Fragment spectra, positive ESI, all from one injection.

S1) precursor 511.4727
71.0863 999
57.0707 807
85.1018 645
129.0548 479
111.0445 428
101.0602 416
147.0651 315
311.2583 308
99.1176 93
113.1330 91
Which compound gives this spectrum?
Ion formula C32H63O4+; adduct and structure open. Likely class: Fatty Acyls. RT 716 s.
Peak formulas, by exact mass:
  57.0707 C4H9+
  71.0863 C5H11+
  85.1018 C6H13+
  99.1176 C7H15+
  101.0602 C5H9O2+
  111.0445 C6H7O2+
  113.1330 C8H17+
  129.0548 C6H9O3+
  147.0651 C6H11O4+
  311.2583 C19H35O3+

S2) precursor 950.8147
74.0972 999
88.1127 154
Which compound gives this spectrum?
Ion formula C61H108NO6+; adduct and structure open. RT 742 s.

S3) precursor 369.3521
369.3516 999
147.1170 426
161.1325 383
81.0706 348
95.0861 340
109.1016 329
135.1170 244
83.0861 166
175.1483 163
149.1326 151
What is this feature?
Ion formula C27H45+; adduct and structure open. RT 704 s.
Peak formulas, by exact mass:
  81.0706 C6H9+
  83.0861 C6H11+
  95.0861 C7H11+
  109.1016 C8H13+
  135.1170 C10H15+
  147.1170 C11H15+
  149.1326 C11H17+
  161.1325 C12H17+
  175.1483 C13H19+
  369.3516 C27H45+ (precursor)

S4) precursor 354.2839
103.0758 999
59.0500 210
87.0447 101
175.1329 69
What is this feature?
Ion C17H40NO6+, likely [M+NH4]+ of C17H36O6; structure open. RT 728 s.
Ranked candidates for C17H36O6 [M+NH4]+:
  CCCCOCCOCCOCOCCOCCOCCCC (0.42)
  other (0.58)
Peak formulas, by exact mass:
  59.0500 C3H7O+
  87.0447 C4H7O2+
  103.0758 C5H11O2+
  175.1329 C9H19O3+

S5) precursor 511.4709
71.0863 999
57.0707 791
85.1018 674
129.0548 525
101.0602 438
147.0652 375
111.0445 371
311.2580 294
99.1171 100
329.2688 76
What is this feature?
Ion formula C32H63O4+; adduct and structure open. Likely class: Fatty Acyls. RT 733 s.
Peak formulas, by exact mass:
  57.0707 C4H9+
  71.0863 C5H11+
  85.1018 C6H13+
  99.1171 C7H15+
  101.0602 C5H9O2+
  111.0445 C6H7O2+
  129.0548 C6H9O3+
  147.0652 C6H11O4+
  311.2580 C19H35O3+
  329.2688 C19H37O4+

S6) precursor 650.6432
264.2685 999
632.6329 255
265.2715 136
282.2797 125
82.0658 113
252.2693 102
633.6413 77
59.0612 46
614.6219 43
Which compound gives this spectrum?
Lipid: Cer 18:1;O2/24:0 (C42H83NO3, [M+H]+). RT 712 s.
Peak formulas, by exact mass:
  82.0658 C5H8N+
  252.2693 C17H34N+
  264.2685 C18H34N+
  282.2797 C18H36NO+
  632.6329 C42H82NO2+ (H2O lost)

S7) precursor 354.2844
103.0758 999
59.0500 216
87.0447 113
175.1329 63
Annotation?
Ion C17H40NO6+, likely [M+NH4]+ of C17H36O6; structure open. RT 719 s.
Ranked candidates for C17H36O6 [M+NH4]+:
  CCCCOCCOCCOCOCCOCCOCCCC (0.42)
  other (0.58)
Peak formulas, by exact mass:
  59.0500 C3H7O+
  87.0447 C4H7O2+
  103.0758 C5H11O2+
  175.1329 C9H19O3+

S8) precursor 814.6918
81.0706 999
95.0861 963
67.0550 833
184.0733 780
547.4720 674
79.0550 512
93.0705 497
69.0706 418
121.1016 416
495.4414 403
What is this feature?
Formula only (level 4): ion C51H92NO6+; adduct uncertain. RT 726 s.
Peak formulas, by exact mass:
  67.0550 C5H7+
  69.0706 C5H9+
  79.0550 C6H7+
  81.0706 C6H9+
  93.0705 C7H9+
  95.0861 C7H11+
  121.1016 C9H13+
  184.0733 C9H12O4+•
  495.4414 C31H59O4+
  547.4720 C35H63O4+

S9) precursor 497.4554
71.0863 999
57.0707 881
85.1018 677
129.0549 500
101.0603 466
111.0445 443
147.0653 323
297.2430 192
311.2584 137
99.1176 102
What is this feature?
Ion formula C31H61O4+; adduct and structure open. RT 733 s.
Peak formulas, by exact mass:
  57.0707 C4H9+
  71.0863 C5H11+
  85.1018 C6H13+
  99.1176 C7H15+
  101.0603 C5H9O2+
  111.0445 C6H7O2+
  129.0549 C6H9O3+
  147.0653 C6H11O4+
  297.2430 C18H33O3+
  311.2584 C19H35O3+

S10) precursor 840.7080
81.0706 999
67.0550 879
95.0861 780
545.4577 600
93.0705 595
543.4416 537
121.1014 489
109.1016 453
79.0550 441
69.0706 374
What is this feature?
Level 3: TG 50:6 | C53H90O6 | [M+NH4]+. RT 720 s.
Peak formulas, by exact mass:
  67.0550 C5H7+
  69.0706 C5H9+
  79.0550 C6H7+
  81.0706 C6H9+
  93.0705 C7H9+
  95.0861 C7H11+
  109.1016 C8H13+
  121.1014 C9H13+
  543.4416 C35H59O4+
  545.4577 C35H61O4+

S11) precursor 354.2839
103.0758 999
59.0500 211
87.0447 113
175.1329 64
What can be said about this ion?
Ion C17H40NO6+, likely [M+NH4]+ of C17H36O6; structure open. RT 737 s.
Ranked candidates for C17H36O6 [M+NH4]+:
  CCCCOCCOCCOCOCCOCCOCCCC (0.42)
  other (0.58)
Peak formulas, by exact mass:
  59.0500 C3H7O+
  87.0447 C4H7O2+
  103.0758 C5H11O2+
  175.1329 C9H19O3+

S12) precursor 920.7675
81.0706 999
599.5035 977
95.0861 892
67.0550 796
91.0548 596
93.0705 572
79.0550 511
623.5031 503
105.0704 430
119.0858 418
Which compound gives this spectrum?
[M+NH4]+ of TG 56:8, C59H98O6 (rule-based lipid annotation). RT 746 s.
Peak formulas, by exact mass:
  67.0550 C5H7+
  79.0550 C6H7+
  81.0706 C6H9+
  91.0548 C7H7+
  93.0705 C7H9+
  95.0861 C7H11+
  105.0704 C8H9+
  119.0858 C9H11+
  599.5035 C39H67O4+
  623.5031 C41H67O4+

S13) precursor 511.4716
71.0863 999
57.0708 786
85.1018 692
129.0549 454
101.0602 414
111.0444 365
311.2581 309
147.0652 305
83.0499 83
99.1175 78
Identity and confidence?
Ion formula C32H63O4+; adduct and structure open. RT 701 s.
Peak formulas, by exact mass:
  57.0708 C4H9+
  71.0863 C5H11+
  83.0499 C5H7O+
  85.1018 C6H13+
  99.1175 C7H15+
  101.0602 C5H9O2+
  111.0444 C6H7O2+
  129.0549 C6H9O3+
  147.0652 C6H11O4+
  311.2581 C19H35O3+

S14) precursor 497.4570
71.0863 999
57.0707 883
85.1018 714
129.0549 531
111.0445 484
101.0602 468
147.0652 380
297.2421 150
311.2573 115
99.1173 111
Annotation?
Ion formula C31H61O4+; adduct and structure open. RT 716 s.
Peak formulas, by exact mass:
  57.0707 C4H9+
  71.0863 C5H11+
  85.1018 C6H13+
  99.1173 C7H15+
  101.0602 C5H9O2+
  111.0445 C6H7O2+
  129.0549 C6H9O3+
  147.0652 C6H11O4+
  297.2421 C18H33O3+

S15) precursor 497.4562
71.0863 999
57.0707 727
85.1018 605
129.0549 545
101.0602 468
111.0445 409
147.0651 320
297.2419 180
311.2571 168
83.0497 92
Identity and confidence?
Ion formula C31H61O4+; adduct and structure open. Likely class: Fatty Acyls. RT 744 s.
Peak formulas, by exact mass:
  57.0707 C4H9+
  71.0863 C5H11+
  83.0497 C5H7O+
  85.1018 C6H13+
  101.0602 C5H9O2+
  111.0445 C6H7O2+
  129.0549 C6H9O3+
  147.0651 C6H11O4+
  297.2419 C18H33O3+

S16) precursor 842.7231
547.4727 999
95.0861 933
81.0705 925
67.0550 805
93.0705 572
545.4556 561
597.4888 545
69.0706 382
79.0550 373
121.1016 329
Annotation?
triacylglycerol; TG 50:5; C53H92O6; [M+NH4]+. RT 739 s.
Peak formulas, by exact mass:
  67.0550 C5H7+
  69.0706 C5H9+
  79.0550 C6H7+
  81.0705 C6H9+
  93.0705 C7H9+
  95.0861 C7H11+
  121.1016 C9H13+
  545.4556 C35H61O4+
  547.4727 C35H63O4+
  597.4888 C39H65O4+

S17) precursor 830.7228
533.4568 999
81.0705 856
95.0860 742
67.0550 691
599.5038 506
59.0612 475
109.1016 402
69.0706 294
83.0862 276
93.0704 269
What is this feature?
[M+NH4]+ of TG 49:4, C52H92O6 (rule-based lipid annotation). Sum composition; the individual chains are not resolved. RT 739 s.
Peak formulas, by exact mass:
  67.0550 C5H7+
  69.0706 C5H9+
  81.0705 C6H9+
  83.0862 C6H11+
  93.0704 C7H9+
  95.0860 C7H11+
  109.1016 C8H13+
  533.4568 C34H61O4+
  599.5038 C39H67O4+

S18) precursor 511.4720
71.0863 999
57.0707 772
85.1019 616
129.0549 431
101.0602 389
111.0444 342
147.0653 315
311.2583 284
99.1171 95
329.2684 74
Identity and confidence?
Ion formula C32H63O4+; adduct and structure open. Likely class: Fatty Acyls. RT 744 s.
Peak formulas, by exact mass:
  57.0707 C4H9+
  71.0863 C5H11+
  85.1019 C6H13+
  99.1171 C7H15+
  101.0602 C5H9O2+
  111.0444 C6H7O2+
  129.0549 C6H9O3+
  147.0653 C6H11O4+
  311.2583 C19H35O3+
  329.2684 C19H37O4+

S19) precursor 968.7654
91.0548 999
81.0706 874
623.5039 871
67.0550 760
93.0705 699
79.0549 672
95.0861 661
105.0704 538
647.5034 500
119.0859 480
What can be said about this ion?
Level 3: TG 60:12 | C63H98O6 | [M+NH4]+. RT 732 s.
Peak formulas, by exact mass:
  67.0550 C5H7+
  79.0549 C6H7+
  81.0706 C6H9+
  91.0548 C7H7+
  93.0705 C7H9+
  95.0861 C7H11+
  105.0704 C8H9+
  119.0859 C9H11+
  623.5039 C41H67O4+
  647.5034 C43H67O4+

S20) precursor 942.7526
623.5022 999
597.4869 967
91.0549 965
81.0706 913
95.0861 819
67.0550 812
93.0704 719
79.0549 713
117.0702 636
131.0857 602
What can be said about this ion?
Ion formula C61H100NO6+; adduct and structure open. RT 737 s.
Peak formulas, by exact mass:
  67.0550 C5H7+
  79.0549 C6H7+
  81.0706 C6H9+
  91.0549 C7H7+
  93.0704 C7H9+
  95.0861 C7H11+
  117.0702 C9H9+
  131.0857 C10H11+
  597.4869 C39H65O4+
  623.5022 C41H67O4+

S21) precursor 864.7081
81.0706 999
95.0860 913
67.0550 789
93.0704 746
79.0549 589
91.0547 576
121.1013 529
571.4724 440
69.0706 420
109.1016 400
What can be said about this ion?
Level 3: TG 52:8 | C55H90O6 | [M+NH4]+. RT 713 s.
Peak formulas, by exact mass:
  67.0550 C5H7+
  69.0706 C5H9+
  79.0549 C6H7+
  81.0706 C6H9+
  91.0547 C7H7+
  93.0704 C7H9+
  95.0860 C7H11+
  109.1016 C8H13+
  121.1013 C9H13+
  571.4724 C37H63O4+

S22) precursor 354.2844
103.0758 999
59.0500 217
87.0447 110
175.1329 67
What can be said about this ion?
Ion C17H40NO6+, likely [M+NH4]+ of C17H36O6; structure open. Likely class: Organooxygen compounds. RT 700 s.
Ranked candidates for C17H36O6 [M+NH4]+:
  CCCCOCCOCCOCOCCOCCOCCCC (0.42)
  other (0.58)
Peak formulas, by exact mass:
  59.0500 C3H7O+
  87.0447 C4H7O2+
  103.0758 C5H11O2+
  175.1329 C9H19O3+

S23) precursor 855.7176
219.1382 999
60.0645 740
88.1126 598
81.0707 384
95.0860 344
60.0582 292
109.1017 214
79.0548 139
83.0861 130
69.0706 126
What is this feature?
Ion formula C53H95N2O6+; adduct and structure open. This ion alone may not settle the call. RT 717 s.
Peak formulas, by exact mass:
  69.0706 C5H9+
  79.0548 C6H7+
  81.0707 C6H9+
  83.0861 C6H11+
  88.1126 C5H14N+
  95.0860 C7H11+
  109.1017 C8H13+
  219.1382 C14H19O2+

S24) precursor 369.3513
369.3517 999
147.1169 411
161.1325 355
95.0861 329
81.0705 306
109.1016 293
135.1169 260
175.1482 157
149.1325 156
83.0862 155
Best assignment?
Ion formula C27H45+; adduct and structure open. Likely class: Steroids and steroid derivatives. RT 741 s.
Peak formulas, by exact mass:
  81.0705 C6H9+
  83.0862 C6H11+
  95.0861 C7H11+
  109.1016 C8H13+
  135.1169 C10H15+
  147.1169 C11H15+
  149.1325 C11H17+
  161.1325 C12H17+
  175.1482 C13H19+
  369.3517 C27H45+ (precursor)

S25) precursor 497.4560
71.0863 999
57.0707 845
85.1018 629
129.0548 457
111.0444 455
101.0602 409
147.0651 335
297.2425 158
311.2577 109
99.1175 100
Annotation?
Ion formula C31H61O4+; adduct and structure open. RT 702 s.
Peak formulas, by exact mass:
  57.0707 C4H9+
  71.0863 C5H11+
  85.1018 C6H13+
  99.1175 C7H15+
  101.0602 C5H9O2+
  111.0444 C6H7O2+
  129.0548 C6H9O3+
  147.0651 C6H11O4+
  297.2425 C18H33O3+
  311.2577 C19H35O3+

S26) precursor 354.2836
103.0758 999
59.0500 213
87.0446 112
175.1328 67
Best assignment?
Ion C17H40NO6+, likely [M+NH4]+ of C17H36O6; structure open. Likely class: Organooxygen compounds. RT 747 s.
Ranked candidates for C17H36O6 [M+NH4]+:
  CCCCOCCOCCOCOCCOCCOCCCC (0.42)
  other (0.58)
Peak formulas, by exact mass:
  59.0500 C3H7O+
  87.0446 C4H7O2+
  103.0758 C5H11O2+
  175.1328 C9H19O3+

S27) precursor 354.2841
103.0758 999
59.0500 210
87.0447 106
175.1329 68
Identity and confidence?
Ion C17H40NO6+, likely [M+NH4]+ of C17H36O6; structure open. RT 710 s.
Ranked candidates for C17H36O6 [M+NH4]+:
  CCCCOCCOCCOCOCCOCCOCCCC (0.42)
  other (0.58)
Peak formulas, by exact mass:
  59.0500 C3H7O+
  87.0447 C4H7O2+
  103.0758 C5H11O2+
  175.1329 C9H19O3+

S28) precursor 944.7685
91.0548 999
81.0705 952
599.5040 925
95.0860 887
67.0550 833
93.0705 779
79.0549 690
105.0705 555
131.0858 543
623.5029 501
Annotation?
Level 3: TG 58:10 | C61H98O6 | [M+NH4]+. Only the total of carbons and double bonds is known. RT 746 s.
Peak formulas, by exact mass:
  67.0550 C5H7+
  79.0549 C6H7+
  81.0705 C6H9+
  91.0548 C7H7+
  93.0705 C7H9+
  95.0860 C7H11+
  105.0705 C8H9+
  131.0858 C10H11+
  599.5040 C39H67O4+
  623.5029 C41H67O4+

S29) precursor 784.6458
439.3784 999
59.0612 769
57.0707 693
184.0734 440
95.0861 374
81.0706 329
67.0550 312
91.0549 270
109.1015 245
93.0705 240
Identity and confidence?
Formula only (level 4): ion C49H86NO6+; adduct uncertain. RT 698 s.
Peak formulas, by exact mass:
  57.0707 C4H9+
  67.0550 C5H7+
  81.0706 C6H9+
  91.0549 C7H7+
  93.0705 C7H9+
  95.0861 C7H11+
  109.1015 C8H13+
  184.0734 C9H12O4+•
  439.3784 C27H51O4+

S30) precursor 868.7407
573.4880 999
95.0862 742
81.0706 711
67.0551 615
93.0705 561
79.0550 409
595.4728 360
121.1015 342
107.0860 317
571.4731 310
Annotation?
Lipid: TG 52:6 (C55H94O6, [M+NH4]+). RT 740 s.
Peak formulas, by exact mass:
  67.0551 C5H7+
  79.0550 C6H7+
  81.0706 C6H9+
  93.0705 C7H9+
  95.0862 C7H11+
  107.0860 C8H11+
  121.1015 C9H13+
  571.4731 C37H63O4+
  573.4880 C37H65O4+
  595.4728 C39H63O4+

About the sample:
Sample origin: Homo sapiens
Study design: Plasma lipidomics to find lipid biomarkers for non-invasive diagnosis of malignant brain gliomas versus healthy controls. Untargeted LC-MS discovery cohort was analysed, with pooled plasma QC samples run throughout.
Material: plasma
Extract: chloroform/methanol (2:1)
Data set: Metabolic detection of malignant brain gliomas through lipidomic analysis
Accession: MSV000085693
